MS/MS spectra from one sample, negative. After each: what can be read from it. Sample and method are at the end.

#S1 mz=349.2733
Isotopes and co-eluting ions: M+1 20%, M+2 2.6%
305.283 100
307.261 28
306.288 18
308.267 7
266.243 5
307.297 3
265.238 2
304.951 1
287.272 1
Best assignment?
Assigned ions: 307.261 C20H35O2-, 305.283 C21H37O-. Ion C22H37O3-, likely [M-H]- of C22H38O3; structure open. Confidence 0.98. Observed at 197 s. Energy setting: 20.
Ranked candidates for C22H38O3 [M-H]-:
- 26% 4-hydroxy-6-heptadecylpyran-2-one, CCCCCCCCCCCCCCCCCc1cc(O)cc(=O)o1
- 5% CC(C)CCCCCCCCCCCCCCc1cc(O)cc(=O)o1 (in silico)
- 69% other

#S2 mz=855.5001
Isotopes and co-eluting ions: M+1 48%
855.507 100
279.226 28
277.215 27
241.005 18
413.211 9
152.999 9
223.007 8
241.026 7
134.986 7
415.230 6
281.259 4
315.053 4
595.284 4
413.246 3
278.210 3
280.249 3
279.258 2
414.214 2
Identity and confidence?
Peaks explained: 277.215 C18H29O2-, 241.026 C10H10O5P-, 134.986 C3H4O4P-. [M-H]- of PI 36:5, C45H77O13P. Confidence 0.93. Observed at 205 s. Energy setting: 20.

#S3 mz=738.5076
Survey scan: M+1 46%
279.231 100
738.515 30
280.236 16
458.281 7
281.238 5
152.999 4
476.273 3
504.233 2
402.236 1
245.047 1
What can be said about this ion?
Ion C41H73NO8P-, likely [M-H]- of C41H74NO8P; structure open. Confidence 0.99. Observed at 207 s. Energy setting: 20.

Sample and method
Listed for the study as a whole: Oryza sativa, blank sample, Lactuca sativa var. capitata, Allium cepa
Instrument: Waters Xevo G2 Q-Tof
This injection: organism: Helianthus annuus; growth med: soil (promix and vermiculite); tissue: leaf, stem; cultivar: Fresh orange
Project: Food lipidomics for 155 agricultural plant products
